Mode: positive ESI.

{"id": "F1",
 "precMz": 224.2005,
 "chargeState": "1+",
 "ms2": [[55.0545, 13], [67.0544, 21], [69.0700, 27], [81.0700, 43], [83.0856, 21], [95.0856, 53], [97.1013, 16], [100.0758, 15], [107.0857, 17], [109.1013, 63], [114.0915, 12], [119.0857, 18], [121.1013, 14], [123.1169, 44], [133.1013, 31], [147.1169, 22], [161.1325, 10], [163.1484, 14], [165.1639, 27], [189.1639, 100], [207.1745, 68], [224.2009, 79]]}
Composition C14H26NO+; not identified further. Estimated probability 0.98. Retention 17.2 min.
Peak formulas, by exact mass: 55.0545 = C4H7+; 67.0544 = C5H7+; 69.0700 = C5H9+; 81.0700 = C6H9+; 83.0856 = C6H11+; 95.0856 = C7H11+; 97.1013 = C7H13+; 100.0758 = C5H10NO+; 107.0857 = C8H11+; 109.1013 = C8H13+; 114.0915 = C6H12NO+; 119.0857 = C9H11+; 121.1013 = C9H13+; 123.1169 = C9H15+; 147.1169 = C11H15+ (C3H11NO lost); 161.1325 = C12H17+ (C2H9NO lost); 163.1484 = C12H19+ (C2H7NO lost); 165.1639 = C12H21+ (C2H5NO lost); 189.1639 = C14H21+ (H2O + NH3 lost); 207.1745 = C14H23O+ (NH3 lost); 224.2009 = C14H26NO+ precursor

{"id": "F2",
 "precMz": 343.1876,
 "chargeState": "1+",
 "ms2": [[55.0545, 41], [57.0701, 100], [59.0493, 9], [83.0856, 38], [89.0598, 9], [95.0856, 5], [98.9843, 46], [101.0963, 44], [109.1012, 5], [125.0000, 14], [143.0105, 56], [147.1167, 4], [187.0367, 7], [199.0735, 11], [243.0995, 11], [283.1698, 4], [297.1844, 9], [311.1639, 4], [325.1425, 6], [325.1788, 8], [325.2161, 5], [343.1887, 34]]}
Likely formula C14H31O7P ([M+H]+, ion C14H32O7P+). Estimated probability 0.94. Retention 17.3 min.
Peak formulas, by exact mass: 55.0545 = C4H7+; 57.0701 = C4H9+; 59.0493 = C3H7O+; 83.0856 = C6H11+; 89.0598 = C4H9O2+; 95.0856 = C7H11+; 98.9843 = H4O4P+; 101.0963 = C6H13O+; 109.1012 = C8H13+; 125.0000 = C2H6O4P+; 143.0105 = C2H8O5P+; 187.0367 = C4H12O6P+; 199.0735 = C6H16O5P+; 243.0995 = C8H20O6P+; 297.1844 = C13H30O5P+ (CH2O2 lost); 325.1788 = C14H30O6P+ (H2O lost); 343.1887 = C14H32O7P+ precursor
Ranked candidates for C14H31O7P [M+H]+: bis(2-butoxyethyl) 2-hydroxyethyl phosphate, CCCCOCCOP(=O)(OCCO)OCCOCCCC 30%; CCCCOCCOCCOP(=O)(O)OCCOCCCC (in silico) 11%; something else 59%

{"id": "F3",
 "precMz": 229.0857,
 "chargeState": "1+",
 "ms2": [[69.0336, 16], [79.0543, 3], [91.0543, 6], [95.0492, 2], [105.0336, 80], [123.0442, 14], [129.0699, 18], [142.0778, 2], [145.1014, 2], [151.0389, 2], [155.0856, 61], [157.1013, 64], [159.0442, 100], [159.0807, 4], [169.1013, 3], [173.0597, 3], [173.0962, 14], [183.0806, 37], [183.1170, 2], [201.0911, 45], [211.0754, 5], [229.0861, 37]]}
Composition C14H13O3+; not identified further. Estimated probability 0.99. Retention 17.3 min.
Peak formulas, by exact mass: 69.0336 = C4H5O+; 91.0543 = C7H7+; 105.0336 = C7H5O+; 123.0442 = C7H7O2+; 129.0699 = C10H9+; 155.0856 = C12H11+ (C2H2O3 lost); 157.1013 = C12H13+ (C2O3 lost); 159.0442 = C10H7O2+ (C4H6O lost); 173.0962 = C12H13O+ (C2O2 lost); 183.0806 = C13H11O+ (CH2O2 lost); 201.0911 = C13H13O2+ (CO lost); 211.0754 = C14H11O2+ (H2O lost); 229.0861 = C14H13O3+ precursor

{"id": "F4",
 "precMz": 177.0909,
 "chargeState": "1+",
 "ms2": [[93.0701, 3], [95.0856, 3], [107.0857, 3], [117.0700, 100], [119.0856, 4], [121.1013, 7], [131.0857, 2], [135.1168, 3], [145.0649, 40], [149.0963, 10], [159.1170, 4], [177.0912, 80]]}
Composition C11H13O2+; not identified further. Estimated probability 1.00. Retention 17.3 min.
Peak formulas, by exact mass: 117.0700 = C9H9+ (C2H4O2 lost); 121.1013 = C9H13+ (C2O2 lost); 145.0649 = C10H9O+ (CH4O lost); 149.0963 = C10H13O+ (CO lost); 177.0912 = C11H13O2+ precursor

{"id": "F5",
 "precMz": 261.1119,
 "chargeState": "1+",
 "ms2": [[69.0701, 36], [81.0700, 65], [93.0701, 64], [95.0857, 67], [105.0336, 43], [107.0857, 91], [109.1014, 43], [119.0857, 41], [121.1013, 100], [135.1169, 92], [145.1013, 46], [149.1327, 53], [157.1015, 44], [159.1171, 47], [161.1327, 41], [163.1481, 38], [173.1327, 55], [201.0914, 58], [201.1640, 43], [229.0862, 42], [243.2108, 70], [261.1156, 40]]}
Composition C15H17O4+; not identified further. Estimated probability 0.99. Retention 17.3 min.
Peak formulas, by exact mass: 69.0701 = C5H9+; 81.0700 = C6H9+; 93.0701 = C7H9+; 95.0857 = C7H11+; 105.0336 = C7H5O+; 107.0857 = C8H11+; 109.1014 = C8H13+; 119.0857 = C9H11+; 121.1013 = C9H13+; 145.1013 = C11H13+; 157.1015 = C12H13+; 159.1171 = C12H15+; 161.1327 = C12H17+ (C3O4 lost); 173.1327 = C13H17+ (C2O4 lost); 201.0914 = C13H13O2+ (C2H4O2 lost); 229.0862 = C14H13O3+ (CH4O lost); 261.1156 = C15H17O4+ precursor

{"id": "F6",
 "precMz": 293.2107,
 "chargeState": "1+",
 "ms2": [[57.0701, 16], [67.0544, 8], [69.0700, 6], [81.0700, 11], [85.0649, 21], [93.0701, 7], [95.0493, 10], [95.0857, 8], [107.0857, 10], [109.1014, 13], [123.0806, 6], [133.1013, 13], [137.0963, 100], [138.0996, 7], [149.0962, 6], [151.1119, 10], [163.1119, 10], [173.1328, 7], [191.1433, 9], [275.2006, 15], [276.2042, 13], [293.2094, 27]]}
Composition C18H29O3+; not identified further. Estimated probability 1.00. Retention 17.3 min.
Peak formulas, by exact mass: 57.0701 = C4H9+; 67.0544 = C5H7+; 69.0700 = C5H9+; 81.0700 = C6H9+; 85.0649 = C5H9O+; 93.0701 = C7H9+; 95.0493 = C6H7O+; 95.0857 = C7H11+; 107.0857 = C8H11+; 109.1014 = C8H13+; 123.0806 = C8H11O+; 133.1013 = C10H13+; 137.0963 = C9H13O+; 149.0962 = C10H13O+; 151.1119 = C10H15O+; 163.1119 = C11H15O+; 173.1328 = C13H17+; 191.1433 = C13H19O+; 275.2006 = C18H27O2+ (H2O lost); 293.2094 = C18H29O3+ precursor

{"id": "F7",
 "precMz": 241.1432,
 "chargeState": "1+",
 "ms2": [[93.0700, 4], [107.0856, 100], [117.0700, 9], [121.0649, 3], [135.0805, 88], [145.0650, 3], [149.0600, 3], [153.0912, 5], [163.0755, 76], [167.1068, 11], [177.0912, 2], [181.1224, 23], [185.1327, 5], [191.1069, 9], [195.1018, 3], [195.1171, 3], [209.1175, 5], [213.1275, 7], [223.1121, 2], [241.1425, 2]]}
Likely formula C13H20O4 ([M+H]+, ion C13H21O4+). Estimated probability 0.94. Retention 17.4 min.
Peak formulas, by exact mass: 107.0856 = C8H11+; 117.0700 = C9H9+; 135.0805 = C9H11O+; 153.0912 = C9H13O2+ (C4H8O2 lost); 163.0755 = C10H11O2+ (C3H10O2 lost); 167.1068 = C10H15O2+ (C3H6O2 lost); 181.1224 = C11H17O2+ (C2H4O2 lost); 191.1069 = C12H15O2+ (CH6O2 lost); 209.1175 = C12H17O3+ (CH4O lost); 241.1425 = C13H21O4+ precursor

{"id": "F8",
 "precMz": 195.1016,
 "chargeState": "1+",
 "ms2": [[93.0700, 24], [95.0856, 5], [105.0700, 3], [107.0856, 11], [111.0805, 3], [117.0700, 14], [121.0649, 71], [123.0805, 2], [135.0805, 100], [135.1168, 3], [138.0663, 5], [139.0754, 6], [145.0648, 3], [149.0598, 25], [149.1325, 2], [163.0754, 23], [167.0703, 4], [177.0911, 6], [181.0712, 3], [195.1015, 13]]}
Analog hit: Vanylglycol | COc1cc(C(O)CO)ccc1O | [M+H-H2O]+ | delta +28.0313 | +C2H4. That gives C11H15O3+. The scaffold is a hypothesis. Retention 17.4 min.
Peak formulas, by exact mass: 107.0856 = C8H11+ (C3H4O3 lost); 121.0649 = C8H9O+ (C3H6O2 lost); 123.0805 = C8H11O+ (C3H4O2 lost); 135.0805 = C9H11O+ (C2H4O2 lost); 139.0754 = C8H11O2+ (C3H4O lost); 149.0598 = C9H9O2+ (C2H6O lost); 163.0754 = C10H11O2+ (CH4O lost); 167.0703 = C9H11O3+ (C2H4 lost); 177.0911 = C11H13O2+ (H2O lost); 195.1015 = C11H15O3+ precursor

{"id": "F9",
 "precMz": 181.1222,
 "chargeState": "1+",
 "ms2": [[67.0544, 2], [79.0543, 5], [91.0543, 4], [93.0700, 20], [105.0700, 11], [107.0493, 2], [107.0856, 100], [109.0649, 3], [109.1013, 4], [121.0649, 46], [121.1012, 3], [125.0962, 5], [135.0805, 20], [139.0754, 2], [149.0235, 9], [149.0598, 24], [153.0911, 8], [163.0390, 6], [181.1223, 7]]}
Composition C11H17O2+; not identified further. Estimated probability 1.00. Retention 17.4 min.
Peak formulas, by exact mass: 79.0543 = C6H7+; 93.0700 = C7H9+ (C4H8O2 lost); 105.0700 = C8H9+ (C3H8O2 lost); 107.0856 = C8H11+ (C3H6O2 lost); 121.0649 = C8H9O+ (C3H8O lost); 125.0962 = C8H13O+ (C3H4O lost); 135.0805 = C9H11O+ (C2H6O lost); 153.0911 = C9H13O2+ (C2H4 lost); 181.1223 = C11H17O2+ precursor

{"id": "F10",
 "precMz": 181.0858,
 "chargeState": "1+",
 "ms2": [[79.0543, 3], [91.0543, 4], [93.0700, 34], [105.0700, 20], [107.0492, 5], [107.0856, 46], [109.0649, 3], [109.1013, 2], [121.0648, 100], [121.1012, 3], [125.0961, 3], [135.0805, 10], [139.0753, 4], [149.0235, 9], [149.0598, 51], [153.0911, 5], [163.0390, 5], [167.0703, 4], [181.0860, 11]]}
Composition C10H13O3+; not identified further. Estimated probability 1.00. Retention 17.4 min.
Peak formulas, by exact mass: 91.0543 = C7H7+ (C3H6O3 lost); 93.0700 = C7H9+ (C3H4O3 lost); 105.0700 = C8H9+ (C2H4O3 lost); 107.0492 = C7H7O+ (C3H6O2 lost); 107.0856 = C8H11+ (C2H2O3 lost); 121.0648 = C8H9O+ (C2H4O2 lost); 135.0805 = C9H11O+ (CH2O2 lost); 149.0598 = C9H9O2+ (CH4O lost); 153.0911 = C9H13O2+ (CO lost); 181.0860 = C10H13O3+ precursor

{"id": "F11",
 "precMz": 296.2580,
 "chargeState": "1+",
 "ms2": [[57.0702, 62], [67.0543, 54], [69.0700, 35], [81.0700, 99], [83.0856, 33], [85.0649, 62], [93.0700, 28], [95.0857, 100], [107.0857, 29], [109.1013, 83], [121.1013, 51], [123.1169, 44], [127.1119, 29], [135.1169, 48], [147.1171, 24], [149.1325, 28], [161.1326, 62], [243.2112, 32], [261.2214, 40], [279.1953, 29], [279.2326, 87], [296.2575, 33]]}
Composition C18H34NO2+; not identified further. Estimated probability 1.00. Retention 17.4 min.
Peak formulas, by exact mass: 57.0702 = C4H9+; 67.0543 = C5H7+; 69.0700 = C5H9+; 81.0700 = C6H9+; 83.0856 = C6H11+; 85.0649 = C5H9O+; 93.0700 = C7H9+; 95.0857 = C7H11+; 107.0857 = C8H11+; 109.1013 = C8H13+; 121.1013 = C9H13+; 123.1169 = C9H15+; 127.1119 = C8H15O+; 135.1169 = C10H15+; 147.1171 = C11H15+; 149.1325 = C11H17+; 161.1326 = C12H17+; 243.2112 = C18H27+ (2 H2O + NH3 lost); 261.2214 = C18H29O+ (H2O + NH3 lost); 279.2326 = C18H31O2+ (NH3 lost); 296.2575 = C18H34NO2+ precursor

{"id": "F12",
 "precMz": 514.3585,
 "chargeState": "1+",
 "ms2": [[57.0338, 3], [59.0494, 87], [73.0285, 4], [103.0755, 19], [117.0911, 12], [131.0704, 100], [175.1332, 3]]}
Likely formula C24H48O10 ([M+NH4]+, ion C24H52NO10+). Estimated probability 0.98. Retention 17.4 min.
Peak formulas, by exact mass: 59.0494 = C3H7O+; 73.0285 = C3H5O2+; 103.0755 = C5H11O2+; 117.0911 = C6H13O2+; 131.0704 = C6H11O3+
Ranked candidates for C24H48O10 [M+NH4]+: CC(O)COC(C)COC(C)COC(C)COC(C)COC(C)COC(C)COC(C)C(=O)O (in silico) 16%; CC(O)COC(C)COC(C)COC(C)C(=O)OC(C)COC(C)COC(C)COC(C)CO 8%; CC(O)COC(C)COC(C)COC(C)COC(C)COC(C)COC(C)COCCC(=O)O 4%; something else 72%

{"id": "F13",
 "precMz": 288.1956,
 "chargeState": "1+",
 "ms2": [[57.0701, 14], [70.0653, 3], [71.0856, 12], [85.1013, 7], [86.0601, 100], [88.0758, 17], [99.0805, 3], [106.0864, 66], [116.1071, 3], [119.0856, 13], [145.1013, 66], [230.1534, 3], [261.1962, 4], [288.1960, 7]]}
Tentative composition C18H26NO2+. Estimated probability 0.51. Retention 17.5 min.
Peak formulas, by exact mass: 57.0701 = C4H9+; 71.0856 = C5H11+; 85.1013 = C6H13+; 86.0601 = C4H8NO+; 88.0758 = C4H10NO+; 106.0864 = C4H12NO2+; 119.0856 = C9H11+; 145.1013 = C11H13+; 288.1960 = C18H26NO2+ precursor

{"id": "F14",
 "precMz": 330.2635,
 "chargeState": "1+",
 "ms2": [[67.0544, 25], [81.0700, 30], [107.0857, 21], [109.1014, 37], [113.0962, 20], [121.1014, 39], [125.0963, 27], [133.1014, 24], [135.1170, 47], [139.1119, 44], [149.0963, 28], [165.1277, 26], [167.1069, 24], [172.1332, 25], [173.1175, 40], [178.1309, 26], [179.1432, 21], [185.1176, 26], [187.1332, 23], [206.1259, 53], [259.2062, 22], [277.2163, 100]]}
Composition C18H36NO4+; not identified further. Estimated probability 0.91. Retention 17.5 min.
Peak formulas, by exact mass: 67.0544 = C5H7+; 81.0700 = C6H9+; 107.0857 = C8H11+; 109.1014 = C8H13+; 113.0962 = C7H13O+; 121.1014 = C9H13+; 125.0963 = C8H13O+; 133.1014 = C10H13+; 135.1170 = C10H15+; 139.1119 = C9H15O+; 149.0963 = C10H13O+; 165.1277 = C11H17O+; 167.1069 = C10H15O2+; 172.1332 = C9H18NO2+; 173.1175 = C9H17O3+; 179.1432 = C12H19O+; 185.1176 = C10H17O3+; 187.1332 = C10H19O3+; 259.2062 = C18H27O+ (H9NO3 lost); 277.2163 = C18H29O2+ (2 H2O + NH3 lost)

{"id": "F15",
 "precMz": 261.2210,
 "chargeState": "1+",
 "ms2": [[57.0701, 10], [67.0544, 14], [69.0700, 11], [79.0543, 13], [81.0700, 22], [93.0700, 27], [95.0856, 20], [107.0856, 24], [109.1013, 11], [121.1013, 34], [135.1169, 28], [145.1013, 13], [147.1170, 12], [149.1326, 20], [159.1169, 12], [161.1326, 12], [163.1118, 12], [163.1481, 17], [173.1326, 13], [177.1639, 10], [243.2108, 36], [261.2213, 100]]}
Composition C18H29O+; not identified further. Class: Fatty Acyls. Estimated probability 1.00. Retention 17.6 min.
Peak formulas, by exact mass: 57.0701 = C4H9+; 67.0544 = C5H7+; 69.0700 = C5H9+; 79.0543 = C6H7+; 81.0700 = C6H9+; 93.0700 = C7H9+; 95.0856 = C7H11+; 107.0856 = C8H11+; 109.1013 = C8H13+; 121.1013 = C9H13+; 135.1169 = C10H15+; 145.1013 = C11H13+; 147.1170 = C11H15+; 149.1326 = C11H17+; 159.1169 = C12H15+; 161.1326 = C12H17+; 163.1118 = C11H15O+ (C7H14 lost); 163.1481 = C12H19+ (C6H10O lost); 173.1326 = C13H17+ (C5H12O lost); 177.1639 = C13H21+ (C5H8O lost); 243.2108 = C18H27+ (H2O lost); 261.2213 = C18H29O+ precursor

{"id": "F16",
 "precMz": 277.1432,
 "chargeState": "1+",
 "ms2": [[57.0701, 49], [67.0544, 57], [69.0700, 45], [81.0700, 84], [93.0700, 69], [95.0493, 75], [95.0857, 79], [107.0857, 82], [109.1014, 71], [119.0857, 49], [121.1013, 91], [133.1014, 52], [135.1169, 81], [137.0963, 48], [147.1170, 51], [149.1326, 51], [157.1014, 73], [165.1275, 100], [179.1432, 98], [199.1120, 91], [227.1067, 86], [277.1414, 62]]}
Composition C16H21O4+; not identified further. Estimated probability 0.97. Retention 17.6 min.
Peak formulas, by exact mass: 57.0701 = C4H9+; 67.0544 = C5H7+; 69.0700 = C5H9+; 81.0700 = C6H9+; 93.0700 = C7H9+; 95.0493 = C6H7O+; 95.0857 = C7H11+; 107.0857 = C8H11+; 109.1014 = C8H13+; 119.0857 = C9H11+; 121.1013 = C9H13+; 133.1014 = C10H13+; 135.1169 = C10H15+; 137.0963 = C9H13O+; 147.1170 = C11H15+; 149.1326 = C11H17+; 157.1014 = C12H13+; 165.1275 = C11H17O+; 179.1432 = C12H19O+ (C4H2O3 lost); 199.1120 = C14H15O+ (C2H6O3 lost); 227.1067 = C15H15O2+ (CH6O2 lost); 277.1414 = C16H21O4+ precursor

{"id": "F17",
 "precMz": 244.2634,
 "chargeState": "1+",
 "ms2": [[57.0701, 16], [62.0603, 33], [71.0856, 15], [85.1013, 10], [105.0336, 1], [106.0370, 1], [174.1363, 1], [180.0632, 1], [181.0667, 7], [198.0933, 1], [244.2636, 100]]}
Likely formula C15H33NO ([M+H]+, ion C15H34NO+). Estimated probability 0.98. Retention 17.6 min.
Peak formulas, by exact mass: 57.0701 = C4H9+; 62.0603 = C2H8NO+; 71.0856 = C5H11+; 85.1013 = C6H13+; 244.2636 = C15H34NO+ precursor
Ranked candidates for C15H33NO [M+H]+: 2-(tridecan-2-ylamino)ethanol, CCCCCCCCCCCC(C)NCCO 16%; something else 84%

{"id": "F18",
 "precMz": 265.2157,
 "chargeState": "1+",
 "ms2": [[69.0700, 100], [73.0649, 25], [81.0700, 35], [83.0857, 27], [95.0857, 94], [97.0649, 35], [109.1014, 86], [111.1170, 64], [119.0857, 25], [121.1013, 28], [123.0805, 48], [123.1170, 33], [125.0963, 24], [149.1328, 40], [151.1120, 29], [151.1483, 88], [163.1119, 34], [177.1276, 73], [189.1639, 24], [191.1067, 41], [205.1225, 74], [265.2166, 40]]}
Composition C17H29O2+; not identified further. Estimated probability 1.00. Retention 17.6 min.
Peak formulas, by exact mass: 69.0700 = C5H9+; 73.0649 = C4H9O+; 81.0700 = C6H9+; 83.0857 = C6H11+; 95.0857 = C7H11+; 97.0649 = C6H9O+; 109.1014 = C8H13+; 111.1170 = C8H15+; 119.0857 = C9H11+; 121.1013 = C9H13+; 123.0805 = C8H11O+; 123.1170 = C9H15+; 125.0963 = C8H13O+; 149.1328 = C11H17+; 151.1120 = C10H15O+; 151.1483 = C11H19+; 163.1119 = C11H15O+; 177.1276 = C12H17O+ (C5H12O lost); 189.1639 = C14H21+ (C3H8O2 lost); 265.2166 = C17H29O2+ precursor

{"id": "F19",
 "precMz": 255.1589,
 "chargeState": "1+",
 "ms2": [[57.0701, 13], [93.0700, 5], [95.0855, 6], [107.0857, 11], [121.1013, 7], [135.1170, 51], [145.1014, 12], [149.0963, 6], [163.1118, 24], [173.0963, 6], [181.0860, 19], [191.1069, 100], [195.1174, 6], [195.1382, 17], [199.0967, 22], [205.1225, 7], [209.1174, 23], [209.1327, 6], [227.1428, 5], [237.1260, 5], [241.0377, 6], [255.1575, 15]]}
Likely formula C14H22O4 ([M+H]+, ion C14H23O4+). Estimated probability 0.94. Retention 17.7 min.
Peak formulas, by exact mass: 57.0701 = C4H9+; 93.0700 = C7H9+; 95.0855 = C7H11+; 107.0857 = C8H11+; 121.1013 = C9H13+; 135.1170 = C10H15+; 145.1014 = C11H13+; 149.0963 = C10H13O+; 163.1118 = C11H15O+ (C3H8O3 lost); 173.0963 = C12H13O+ (C2H10O3 lost); 181.0860 = C10H13O3+ (C4H10O lost); 191.1069 = C12H15O2+ (C2H8O2 lost); 195.1382 = C12H19O2+ (C2H4O2 lost); 199.0967 = C10H15O4+ (C4H8 lost); 205.1225 = C13H17O2+ (CH6O2 lost); 209.1174 = C12H17O3+ (C2H6O lost); 255.1575 = C14H23O4+ precursor

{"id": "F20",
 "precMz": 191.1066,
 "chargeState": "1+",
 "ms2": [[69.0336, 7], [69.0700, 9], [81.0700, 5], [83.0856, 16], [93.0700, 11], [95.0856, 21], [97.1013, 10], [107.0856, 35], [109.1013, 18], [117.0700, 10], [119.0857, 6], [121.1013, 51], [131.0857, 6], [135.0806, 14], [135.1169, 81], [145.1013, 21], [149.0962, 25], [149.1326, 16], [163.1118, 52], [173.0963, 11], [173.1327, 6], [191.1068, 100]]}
Composition C12H15O2+; not identified further. Estimated probability 1.00. Possibly an in-source product of F19. Retention 17.7 min.
Peak formulas, by exact mass: 69.0336 = C4H5O+; 69.0700 = C5H9+; 81.0700 = C6H9+; 83.0856 = C6H11+; 93.0700 = C7H9+ (C5H6O2 lost); 95.0856 = C7H11+ (C5H4O2 lost); 107.0856 = C8H11+ (C4H4O2 lost); 109.1013 = C8H13+ (C4H2O2 lost); 117.0700 = C9H9+ (C3H6O2 lost); 119.0857 = C9H11+ (C3H4O2 lost); 121.1013 = C9H13+ (C3H2O2 lost); 131.0857 = C10H11+ (C2H4O2 lost); 135.0806 = C9H11O+ (C3H4O lost); 135.1169 = C10H15+ (C2O2 lost); 145.1013 = C11H13+ (CH2O2 lost); 149.0962 = C10H13O+ (C2H2O lost); 163.1118 = C11H15O+ (CO lost); 173.0963 = C12H13O+ (H2O lost); 191.1068 = C12H15O2+ precursor

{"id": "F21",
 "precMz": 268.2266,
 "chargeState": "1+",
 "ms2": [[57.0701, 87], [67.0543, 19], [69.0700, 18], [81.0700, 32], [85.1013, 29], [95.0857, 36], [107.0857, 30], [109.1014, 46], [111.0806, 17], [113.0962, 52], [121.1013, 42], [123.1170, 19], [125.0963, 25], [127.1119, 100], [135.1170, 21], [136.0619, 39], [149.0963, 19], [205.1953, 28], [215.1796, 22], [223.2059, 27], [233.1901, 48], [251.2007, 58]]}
Composition C16H30NO2+; not identified further. Estimated probability 0.99. Retention 17.7 min.
Peak formulas, by exact mass: 57.0701 = C4H9+; 67.0543 = C5H7+; 69.0700 = C5H9+; 81.0700 = C6H9+; 85.1013 = C6H13+; 95.0857 = C7H11+; 107.0857 = C8H11+; 109.1014 = C8H13+; 111.0806 = C7H11O+; 113.0962 = C7H13O+; 121.1013 = C9H13+; 123.1170 = C9H15+; 125.0963 = C8H13O+; 127.1119 = C8H15O+; 135.1170 = C10H15+; 205.1953 = C15H25+ (CH5NO2 lost); 215.1796 = C16H23+ (2 H2O + NH3 lost); 223.2059 = C15H27O+ (CH3NO lost); 233.1901 = C16H25O+ (H2O + NH3 lost); 251.2007 = C16H27O2+ (NH3 lost)

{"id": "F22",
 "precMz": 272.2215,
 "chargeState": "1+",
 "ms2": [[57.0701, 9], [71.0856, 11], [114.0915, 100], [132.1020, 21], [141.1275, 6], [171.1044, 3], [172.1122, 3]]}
Likely formula C15H29NO3 ([M+H]+, ion C15H30NO3+). Class: Fatty Acyls. Estimated probability 0.99. Retention 17.7 min.
Peak formulas, by exact mass: 57.0701 = C4H9+; 71.0856 = C5H11+; 114.0915 = C6H12NO+; 132.1020 = C6H14NO2+; 141.1275 = C9H17O+
Ranked candidates for C15H29NO3 [M+H]+: 6-(7-methyloctanoylamino)hexanoic acid, CC(C)CCCCCC(=O)NCCCCCC(=O)O 10%; something else 90%

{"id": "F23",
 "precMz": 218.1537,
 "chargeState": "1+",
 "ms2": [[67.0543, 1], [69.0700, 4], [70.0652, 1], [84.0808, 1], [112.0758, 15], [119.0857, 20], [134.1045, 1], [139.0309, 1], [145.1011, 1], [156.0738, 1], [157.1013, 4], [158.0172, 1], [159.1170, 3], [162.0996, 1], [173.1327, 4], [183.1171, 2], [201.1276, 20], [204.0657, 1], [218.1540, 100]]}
Likely formula C14H19NO ([M+H]+, ion C14H20NO+). Estimated probability 0.86. Retention 17.7 min.
Peak formulas, by exact mass: 69.0700 = C5H9+; 70.0652 = C4H8N+; 84.0808 = C5H10N+; 112.0758 = C6H10NO+; 119.0857 = C9H11+ (C5H9NO lost); 157.1013 = C12H13+ (C2H7NO lost); 159.1170 = C12H15+ (C2H5NO lost); 173.1327 = C13H17+ (CH3NO lost); 183.1171 = C14H15+ (H2O + NH3 lost); 201.1276 = C14H17O+ (NH3 lost); 218.1540 = C14H20NO+ precursor

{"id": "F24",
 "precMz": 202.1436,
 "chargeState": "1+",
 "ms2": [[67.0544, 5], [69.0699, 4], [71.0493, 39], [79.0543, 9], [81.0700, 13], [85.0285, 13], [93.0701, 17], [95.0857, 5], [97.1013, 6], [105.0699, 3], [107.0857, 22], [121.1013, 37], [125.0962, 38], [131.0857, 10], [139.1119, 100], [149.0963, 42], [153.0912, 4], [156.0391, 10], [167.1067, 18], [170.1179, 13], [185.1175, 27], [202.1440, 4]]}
Likely formula C10H16O3 ([M+NH4]+, ion C10H20NO3+). Estimated probability 0.96. Retention 17.7 min.
Peak formulas, by exact mass: 67.0544 = C5H7+; 71.0493 = C4H7O+; 79.0543 = C6H7+; 81.0700 = C6H9+; 85.0285 = C4H5O2+; 93.0701 = C7H9+; 95.0857 = C7H11+; 97.1013 = C7H13+; 107.0857 = C8H11+ (C2H9NO3 lost); 121.1013 = C9H13+ (CH7NO3 lost); 125.0962 = C8H13O+ (C2H7NO2 lost); 131.0857 = C10H11+ (H9NO3 lost); 139.1119 = C9H15O+ (CH5NO2 lost); 149.0963 = C10H13O+ (2 H2O + NH3 lost); 167.1067 = C10H15O2+ (H2O + NH3 lost); 170.1179 = C9H16NO2+ (CH4O lost); 185.1175 = C10H17O3+ (NH3 lost); 202.1440 = C10H20NO3+ precursor

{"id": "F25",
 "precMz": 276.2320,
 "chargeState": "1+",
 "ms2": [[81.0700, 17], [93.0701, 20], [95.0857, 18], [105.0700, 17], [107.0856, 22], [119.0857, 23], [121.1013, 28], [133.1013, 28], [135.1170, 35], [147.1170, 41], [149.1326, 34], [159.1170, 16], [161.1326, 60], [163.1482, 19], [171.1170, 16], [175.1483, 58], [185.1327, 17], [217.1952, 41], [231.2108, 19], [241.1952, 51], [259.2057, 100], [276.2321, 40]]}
Composition C18H30NO+; not identified further. Estimated probability 0.98. Retention 17.8 min.
Peak formulas, by exact mass: 81.0700 = C6H9+; 93.0701 = C7H9+; 95.0857 = C7H11+; 105.0700 = C8H9+; 107.0856 = C8H11+; 119.0857 = C9H11+; 121.1013 = C9H13+; 133.1013 = C10H13+; 135.1170 = C10H15+; 147.1170 = C11H15+; 149.1326 = C11H17+; 159.1170 = C12H15+; 161.1326 = C12H17+; 163.1482 = C12H19+; 175.1483 = C13H19+; 217.1952 = C16H25+ (C2H5NO lost); 231.2108 = C17H27+ (CH3NO lost); 241.1952 = C18H25+ (H2O + NH3 lost); 259.2057 = C18H27O+ (NH3 lost); 276.2321 = C18H30NO+ precursor

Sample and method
Acquired on: Q Exactive HF
Method: LC-HRMS Q Exactive HF, positive mode
Extract: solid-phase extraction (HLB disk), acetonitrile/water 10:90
Setting: river, Luxembourg monitoring
Material: river surface water
Title: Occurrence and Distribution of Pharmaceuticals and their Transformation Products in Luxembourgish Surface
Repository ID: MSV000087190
